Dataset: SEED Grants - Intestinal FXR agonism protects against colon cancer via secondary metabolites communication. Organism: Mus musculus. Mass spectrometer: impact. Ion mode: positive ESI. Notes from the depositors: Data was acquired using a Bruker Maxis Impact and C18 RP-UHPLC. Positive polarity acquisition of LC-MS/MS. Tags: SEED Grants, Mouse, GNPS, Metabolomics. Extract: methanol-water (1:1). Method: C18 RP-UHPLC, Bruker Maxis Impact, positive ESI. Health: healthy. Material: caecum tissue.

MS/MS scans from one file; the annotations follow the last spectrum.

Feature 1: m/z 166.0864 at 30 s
strong (>30%): 120.081 [C8H10N+ phenylalanine immonium] 103.055 [C8H7+ (CH5NO2 lost)]
medium (5-30%): 121.084 104.058 93.070 [C7H9+ (C2H3NO2 lost)] 91.055 [C7H7+ benzyl/tropylium]
weak (<5%): 119.073 118.066 102.047 79.055 [C6H7+ (C3H5NO2 lost)] 77.040
Feature 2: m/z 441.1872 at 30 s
strong (>30%): 276.107 [C11H18NO7+] 186.076 [C8H12NO4+] 168.066 [C8H10NO3+] 144.066 [C6H10NO3+] 138.055 [C7H8NO2+] 120.081 [C8H10N+]
medium (5-30%): 166.087 [C9H12NO2+] 139.057 126.055 [C6H8NO2+] 109.030
weak (<5%): 274.060 184.106 169.073 156.065 140.069 103.053 98.059 [C5H8NO+] 96.045
Feature 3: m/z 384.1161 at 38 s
strong (>30%): 252.074
medium (5-30%): 253.077 234.062 [C9H8N5O3+] 206.069 [C10H10N2O3+•] 192.052 189.056 188.058 [C10H8N2O2+•] 162.077 148.060 [C5H10NO4+] 136.063 [C7H8N2O+•]
weak (<5%): 241.084 236.070 235.075 201.057 147.083 125.072 116.070 84.085
Feature 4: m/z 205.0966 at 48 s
strong (>30%): 146.059 [C9H8NO+ (C2H5NO lost)] 144.081 [C10H10N+ (CH3NO2 lost)] 143.072 [C10H9N+•] 142.065 [C10H8N+ (CH5NO2 lost)] 118.065 [C8H8N+ (C3H5NO2 lost)] 117.059
medium (5-30%): 188.071 [C11H10NO2+ (NH3 lost)] 170.060 [C11H8NO+ (H2O + NH3 lost)] 158.086 147.063 145.083 133.082 132.080 [C9H10N+ (C2H3NO2 lost)] 130.064 [C9H8N+ indolylmethyl (quinolinium)] 119.069 116.056 115.054 [C9H7+ (C2H6N2O2 lost)] 91.055
Feature 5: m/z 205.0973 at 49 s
strong (>30%): 146.060 [C9H8NO+ (C2H5NO lost)] 144.080 [C10H10N+ (CH3NO2 lost)] 143.072 [C10H9N+•] 118.065 [C8H8N+ (C3H5NO2 lost)]
medium (5-30%): 188.070 [C11H10NO2+ (NH3 lost)] 170.060 [C11H8NO+ (H2O + NH3 lost)] 159.091 [C10H11N2+ tryptophan immonium] 147.063 145.084 142.066 [C10H8N+ (CH5NO2 lost)] 132.081 [C9H10N+ (C2H3NO2 lost)] 130.065 [C9H8N+ indolylmethyl (quinolinium)] 119.069 117.059 115.055 [C9H7+ (C2H6N2O2 lost)] 91.055
weak (<5%): 160.077 133.085
Feature 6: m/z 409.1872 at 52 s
strong (>30%): 188.071 [C11H10NO2+] 146.060 [C9H8NO+]
medium (5-30%): 205.098 [C11H13N2O2+] 189.074 159.090 144.082
weak (<5%): 219.083 213.126 206.101 190.092 170.061 162.107 147.064 145.082 132.082 118.065
Feature 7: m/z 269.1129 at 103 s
strong (>30%): 205.097 [C11H13N2O2+ (CH2O2 + H2O lost)] 178.086 [C10H12NO2+ (C2H5NO3 lost)] 134.097 [C9H12N+]
medium (5-30%): 179.090 161.105 161.081 160.076 [C10H10NO+] 135.099 117.068
weak (<5%): 206.101 190.965 163.094 162.093 133.087 [C6H13O3+] 124.038 119.070 108.089 106.068
Feature 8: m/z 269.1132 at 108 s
strong (>30%): 178.086 [C10H12NO2+ (C2H5NO3 lost)] 134.097 [C9H12N+]
medium (5-30%): 205.097 [C11H13N2O2+ (CH2O2 + H2O lost)] 179.090 160.076 [C10H10NO+] 135.099 132.081 [C9H10N+] 117.069 [C9H9+]
weak (<5%): 206.105 187.088 162.087 161.108 124.041 119.074 118.064 107.085 106.066 105.070
Feature 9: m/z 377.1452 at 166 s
strong (>30%): 243.087
medium (5-30%): 377.145 [C17H21N4O6+ precursor] 359.134 [C17H19N4O5+ (H2O lost)] 244.090 216.077 172.087 [C10H10N3+]
weak (<5%): 245.087 218.091 217.079 200.081 [C11H10N3O+] 198.068 190.095 173.092
Feature 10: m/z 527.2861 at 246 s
strong (>30%): 265.154 [C14H21N2O3+] 235.144 [C13H19N2O2+] 136.076 [C8H10NO+] 120.081 [C8H10N+]
medium (5-30%): 311.139 [C18H19N2O3+] 283.144 [C17H19N2O2+] 266.158 263.139 [C14H19N2O3+] 236.147 219.150 [C13H19N2O+] 137.079 121.084
weak (<5%): 428.220 312.142 284.147 264.141 247.147 119.050
Feature 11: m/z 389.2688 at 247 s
strong (>30%): 353.246 [C24H33O2+ (2 H2O lost)] 311.238 [C22H31O+ (C2H6O3 lost)] 293.225 [C22H29+ (C2H8O4 lost)] 283.242 [C21H31+] 253.196 [C19H25+] 225.164 [C17H21+] 201.164 [C15H21+] 199.147 179.107 [C11H15O2+] 173.132 [C13H17+] 161.132 [C12H17+] 159.117 [C12H15+] 147.117 [C11H15+] 145.101 [C11H13+] 133.101 [C10H13+] 119.086 [C9H11+] 107.087 105.070 [C8H9+]
Feature 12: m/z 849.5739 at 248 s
strong (>30%): 389.269 [C24H37O4+] 371.259 [C24H35O3+] 354.252 353.246 [C24H33O2+] 329.247 [C22H33O2+]
medium (5-30%): 407.278 [C24H39O5+] 390.269 373.277 372.261 369.251 343.263 [C23H35O2+] 330.249 311.234 301.248 271.209 179.107 [C11H15O2+] 169.085 [C9H13O3+] 167.106 [C10H15O2+]

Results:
1 (166.0864): Phenylalanine, C9H11NO2, [M+H]+, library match (level 2). SMILES NC(Cc1ccccc1)C(=O)O Possibly an in-source product of 2.
2 (441.1872): C20H29N2O9+; most likely C20H28N2O9 as [M+H]+. No structure assigned.
3 (384.1161): Tentative: S-N6-succinyladenosine (C14H17N5O8, [M+H]+), O=C(O)CC(Nc1ncnc2c1ncn2C1OC(CO)C(O)C1O)C(=O)O, or a close isomer.
4 (205.0966): C11H12N2O2, seen as [M+H]+. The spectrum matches Tryptophan, NC(Cc1c[nH]c2ccccc12)C(=O)O (MSI level 2).
5 (205.0973): Putatively Tryptophan (C11H12N2O2, [M+H]+): c1cccc2c(CC(N)C(=O)O)c[nH]c12 Isomers are not excluded.
6 (409.1872): Ion formula C22H25N4O4+; adduct and structure open. (p = 0.99).
Candidates for C11H12N2O2 [2M+H]+, with the chance of each: Tryptophan, NC(Cc1c[nH]c2ccccc12)C(=O)O 0.30 | other 0.70
7 (269.1129): C12H17N2O5+; most likely C12H16N2O5 as [M+H]+. No structure assigned. Class: Carboxylic acids and derivatives. (p = 0.92).
Candidates for C12H16N2O5 [M+H]+, with the chance of each: NC(CCCCn1c(C=O)ccc1C(=O)O)C(=O)O (in silico) 0.19 | other 0.81
8 (269.1132): C12H17N2O5+; most likely C12H16N2O5 as [M+H]+. No structure assigned. Class: Carboxylic acids and derivatives. (p = 0.93).
Candidates for C12H16N2O5 [M+H]+, with the chance of each: NC(CCCCn1c(C=O)ccc1C(=O)O)C(=O)O (in silico) 0.19 | other 0.81
9 (377.1452): Neutral formula C17H20N4O6 ([M+H]+); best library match Riboflavin, SMILES Cc1cc2nc3c(O)nc(=O)nc-3n(CC(O)C(O)C(O)CO)c2cc1C.
10 (527.2861): C28H39N4O6+; most likely C28H38N4O6 as [M+H]+. No structure assigned. (p = 1.00).
Candidates for C28H38N4O6 [M+H]+, with the chance of each: CC(C)C(N)C(=O)NC(Cc1ccc(O)cc1)C(=O)NC(Cc1ccccc1)C(=O)NC(C(=O)O)C(C)C (in silico) 0.19 | other 0.81
11 (389.2688): Level 3: related to the [M+H-H2O]+ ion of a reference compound, CC(C(O)CC(=O)O)C1CCC2C3C(O)CC4CC(O)CCC4(C)C3CCC12C, with -H2 (-2.0157 Da). That gives C24H37O4+. The link is tentative. Possibly an in-source product of 12.
12 (849.5739): Ion formula C48H81O12+; adduct and structure open. Class: Steroids and steroid derivatives. (p = 0.99)
